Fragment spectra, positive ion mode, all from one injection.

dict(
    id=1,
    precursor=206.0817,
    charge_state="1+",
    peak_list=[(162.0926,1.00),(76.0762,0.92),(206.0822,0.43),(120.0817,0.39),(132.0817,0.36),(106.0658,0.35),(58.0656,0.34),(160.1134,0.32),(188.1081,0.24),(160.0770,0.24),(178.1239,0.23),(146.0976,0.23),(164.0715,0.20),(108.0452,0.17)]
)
Composition C11H12NO3+; not identified further. CE 50.
Assigned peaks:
58.0656 C3H8N+
106.0658 C7H8N+
108.0452 C6H6NO+ (loss of C5H6O2)
120.0817 C8H10N+ (loss of C3H2O3)
132.0817 C9H10N+ (loss of C2H2O3)
160.0770 C10H10NO+ (loss of CH2O2)
162.0926 C10H12NO+ (loss of CO2)
164.0715 C9H10NO2+ (loss of C2H2O)
206.0822 C11H12NO3+ precursor

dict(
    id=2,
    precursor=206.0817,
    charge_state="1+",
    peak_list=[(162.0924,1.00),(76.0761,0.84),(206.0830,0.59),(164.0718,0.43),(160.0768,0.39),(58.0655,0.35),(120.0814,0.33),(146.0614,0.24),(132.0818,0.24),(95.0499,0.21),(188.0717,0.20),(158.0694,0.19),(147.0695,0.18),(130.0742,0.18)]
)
Composition C11H12NO3+; not identified further. CE 50.
Assigned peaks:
58.0655 C3H8N+
95.0499 C6H7O+
120.0814 C8H10N+ (loss of C3H2O3)
132.0818 C9H10N+ (loss of C2H2O3)
146.0614 C9H8NO+ (loss of C2H4O2)
147.0695 C9H9NO+•
160.0768 C10H10NO+ (loss of CH2O2)
162.0924 C10H12NO+ (loss of CO2)
164.0718 C9H10NO2+ (loss of C2H2O)
188.0717 C11H10NO2+ (loss of H2O)
206.0830 C11H12NO3+ precursor

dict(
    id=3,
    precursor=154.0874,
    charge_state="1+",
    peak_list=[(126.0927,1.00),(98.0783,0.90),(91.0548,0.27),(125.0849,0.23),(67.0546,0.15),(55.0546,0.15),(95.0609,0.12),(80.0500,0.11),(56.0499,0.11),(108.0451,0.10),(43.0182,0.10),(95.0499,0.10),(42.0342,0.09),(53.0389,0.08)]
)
Composition C8H12NO2+; not identified further. CE 80.
Assigned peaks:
42.0342 C2H4N+
43.0182 C2H3O+
53.0389 C4H5+
55.0546 C4H7+ (loss of C4H5NO2)
56.0499 C3H6N+ (loss of C5H6O2)
67.0546 C5H7+ (loss of C3H5NO2)
80.0500 C5H6N+ (loss of C3H6O2)
91.0548 C7H7+ (loss of CH5NO2)
95.0499 C6H7O+ (loss of C2H5NO)
108.0451 C6H6NO+ (loss of C2H6O)
126.0927 C7H12NO+ (loss of CO)

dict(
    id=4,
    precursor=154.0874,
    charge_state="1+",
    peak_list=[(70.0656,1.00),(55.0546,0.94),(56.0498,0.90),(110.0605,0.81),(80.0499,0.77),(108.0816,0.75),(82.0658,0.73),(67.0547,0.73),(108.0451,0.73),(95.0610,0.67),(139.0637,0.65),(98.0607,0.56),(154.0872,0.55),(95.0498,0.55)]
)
Composition C8H12NO2+; not identified further. CE 80.
Assigned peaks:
55.0546 C4H7+ (loss of C4H5NO2)
56.0498 C3H6N+ (loss of C5H6O2)
67.0547 C5H7+ (loss of C3H5NO2)
70.0656 C4H8N+ (loss of C4H4O2)
80.0499 C5H6N+ (loss of C3H6O2)
82.0658 C5H8N+ (loss of C3H4O2)
95.0498 C6H7O+ (loss of C2H5NO)
98.0607 C5H8NO+ (loss of C3H4O)
108.0451 C6H6NO+ (loss of C2H6O)
108.0816 C7H10N+ (loss of CH2O2)
110.0605 C6H8NO+ (loss of C2H4O)
139.0637 C7H9NO2+•
154.0872 C8H12NO2+ precursor

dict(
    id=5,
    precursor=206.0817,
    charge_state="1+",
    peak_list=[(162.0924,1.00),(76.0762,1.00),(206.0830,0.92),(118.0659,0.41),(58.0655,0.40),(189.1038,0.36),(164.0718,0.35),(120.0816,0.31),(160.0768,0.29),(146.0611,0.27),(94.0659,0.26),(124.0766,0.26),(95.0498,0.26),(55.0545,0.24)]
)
Composition C11H12NO3+; not identified further. CE 50.
Assigned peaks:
55.0545 C4H7+
58.0655 C3H8N+
94.0659 C6H8N+
95.0498 C6H7O+
118.0659 C8H8N+ (loss of C3H4O3)
120.0816 C8H10N+ (loss of C3H2O3)
124.0766 C7H10NO+ (loss of C4H2O2)
146.0611 C9H8NO+ (loss of C2H4O2)
160.0768 C10H10NO+ (loss of CH2O2)
162.0924 C10H12NO+ (loss of CO2)
164.0718 C9H10NO2+ (loss of C2H2O)
206.0830 C11H12NO3+ precursor

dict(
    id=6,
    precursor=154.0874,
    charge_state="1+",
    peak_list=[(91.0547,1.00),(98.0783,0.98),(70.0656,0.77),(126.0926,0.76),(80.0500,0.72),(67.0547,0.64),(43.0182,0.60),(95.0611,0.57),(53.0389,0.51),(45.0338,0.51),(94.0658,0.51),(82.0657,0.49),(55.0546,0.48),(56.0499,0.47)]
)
Composition C8H12NO2+; not identified further. CE 80.
Assigned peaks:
43.0182 C2H3O+
45.0338 C2H5O+
53.0389 C4H5+
55.0546 C4H7+ (loss of C4H5NO2)
56.0499 C3H6N+ (loss of C5H6O2)
67.0547 C5H7+ (loss of C3H5NO2)
70.0656 C4H8N+ (loss of C4H4O2)
80.0500 C5H6N+ (loss of C3H6O2)
82.0657 C5H8N+ (loss of C3H4O2)
91.0547 C7H7+ (loss of CH5NO2)
94.0658 C6H8N+ (loss of C2H4O2)
126.0926 C7H12NO+ (loss of CO)

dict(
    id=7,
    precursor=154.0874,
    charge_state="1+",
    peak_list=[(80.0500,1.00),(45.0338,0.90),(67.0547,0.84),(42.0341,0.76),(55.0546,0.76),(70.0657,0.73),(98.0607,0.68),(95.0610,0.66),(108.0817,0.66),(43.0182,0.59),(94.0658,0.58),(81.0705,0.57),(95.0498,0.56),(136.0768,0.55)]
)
Composition C8H12NO2+; not identified further. CE 80.
Assigned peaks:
42.0341 C2H4N+
43.0182 C2H3O+
45.0338 C2H5O+
55.0546 C4H7+ (loss of C4H5NO2)
67.0547 C5H7+ (loss of C3H5NO2)
70.0657 C4H8N+ (loss of C4H4O2)
80.0500 C5H6N+ (loss of C3H6O2)
81.0705 C6H9+ (loss of C2H3NO2)
94.0658 C6H8N+ (loss of C2H4O2)
95.0498 C6H7O+ (loss of C2H5NO)
98.0607 C5H8NO+ (loss of C3H4O)
108.0817 C7H10N+ (loss of CH2O2)
136.0768 C8H10NO+ (loss of H2O)

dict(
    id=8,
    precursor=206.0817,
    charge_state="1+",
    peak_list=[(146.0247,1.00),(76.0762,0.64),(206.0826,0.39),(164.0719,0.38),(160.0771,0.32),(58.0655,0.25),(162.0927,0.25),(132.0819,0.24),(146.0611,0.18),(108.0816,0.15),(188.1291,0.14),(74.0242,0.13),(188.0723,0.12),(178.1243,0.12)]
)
Composition C11H12NO3+; not identified further. CE 50.
Assigned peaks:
58.0655 C3H8N+
74.0242 C2H4NO2+
108.0816 C7H10N+ (loss of C4H2O3)
132.0819 C9H10N+ (loss of C2H2O3)
146.0611 C9H8NO+ (loss of C2H4O2)
160.0771 C10H10NO+ (loss of CH2O2)
162.0927 C10H12NO+ (loss of CO2)
164.0719 C9H10NO2+ (loss of C2H2O)
188.0723 C11H10NO2+ (loss of H2O)
206.0826 C11H12NO3+ precursor

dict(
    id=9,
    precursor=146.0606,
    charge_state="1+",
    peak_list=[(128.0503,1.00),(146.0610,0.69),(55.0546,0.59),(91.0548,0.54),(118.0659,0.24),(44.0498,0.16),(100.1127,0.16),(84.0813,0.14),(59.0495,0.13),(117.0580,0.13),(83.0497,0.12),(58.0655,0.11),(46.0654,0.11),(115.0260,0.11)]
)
Composition C9H8NO+; not identified further. CE 80.
Assigned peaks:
91.0548 C7H7+ (loss of C2HNO)
117.0580 C8H7N+•
118.0659 C8H8N+ (loss of CO)
128.0503 C9H6N+ (loss of H2O)
146.0610 C9H8NO+ precursor

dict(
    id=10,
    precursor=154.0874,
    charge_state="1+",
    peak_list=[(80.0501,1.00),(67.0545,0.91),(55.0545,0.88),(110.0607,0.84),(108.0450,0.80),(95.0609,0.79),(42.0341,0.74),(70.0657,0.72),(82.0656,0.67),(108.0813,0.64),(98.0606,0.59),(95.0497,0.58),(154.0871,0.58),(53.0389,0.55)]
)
Composition C8H12NO2+; not identified further. CE 80.
Assigned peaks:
42.0341 C2H4N+
53.0389 C4H5+
55.0545 C4H7+ (loss of C4H5NO2)
67.0545 C5H7+ (loss of C3H5NO2)
70.0657 C4H8N+ (loss of C4H4O2)
80.0501 C5H6N+ (loss of C3H6O2)
82.0656 C5H8N+ (loss of C3H4O2)
95.0497 C6H7O+ (loss of C2H5NO)
98.0606 C5H8NO+ (loss of C3H4O)
108.0450 C6H6NO+ (loss of C2H6O)
108.0813 C7H10N+ (loss of CH2O2)
110.0607 C6H8NO+ (loss of C2H4O)
154.0871 C8H12NO2+ precursor

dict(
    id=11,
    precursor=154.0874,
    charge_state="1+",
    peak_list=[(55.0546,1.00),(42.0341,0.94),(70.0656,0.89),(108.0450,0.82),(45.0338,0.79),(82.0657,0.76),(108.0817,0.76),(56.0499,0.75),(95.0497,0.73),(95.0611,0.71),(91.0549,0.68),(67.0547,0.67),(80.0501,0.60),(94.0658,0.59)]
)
Composition C8H12NO2+; not identified further. CE 80.
Assigned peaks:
42.0341 C2H4N+
45.0338 C2H5O+
55.0546 C4H7+ (loss of C4H5NO2)
56.0499 C3H6N+ (loss of C5H6O2)
67.0547 C5H7+ (loss of C3H5NO2)
70.0656 C4H8N+ (loss of C4H4O2)
80.0501 C5H6N+ (loss of C3H6O2)
82.0657 C5H8N+ (loss of C3H4O2)
91.0549 C7H7+ (loss of CH5NO2)
94.0658 C6H8N+ (loss of C2H4O2)
95.0497 C6H7O+ (loss of C2H5NO)
108.0450 C6H6NO+ (loss of C2H6O)
108.0817 C7H10N+ (loss of CH2O2)

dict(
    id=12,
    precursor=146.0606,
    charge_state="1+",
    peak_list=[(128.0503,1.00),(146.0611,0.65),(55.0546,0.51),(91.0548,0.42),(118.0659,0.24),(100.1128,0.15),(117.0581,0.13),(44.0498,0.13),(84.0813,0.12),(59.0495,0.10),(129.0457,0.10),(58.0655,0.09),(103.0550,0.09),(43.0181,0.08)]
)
Composition C9H8NO+; not identified further. CE 80.
Assigned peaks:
43.0181 C2H3O+
91.0548 C7H7+ (loss of C2HNO)
103.0550 C8H7+ (loss of HNCO)
117.0581 C8H7N+•
118.0659 C8H8N+ (loss of CO)
128.0503 C9H6N+ (loss of H2O)
146.0611 C9H8NO+ precursor

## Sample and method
MS platform: Thermo Orbitrap Exploris 480
Sample metadata: extract: 50% methanol, C18 solid phase extraction; material: feces; clinical group: ME/CFS patient; sample source: Fecal sample; condition: MECFS
Study: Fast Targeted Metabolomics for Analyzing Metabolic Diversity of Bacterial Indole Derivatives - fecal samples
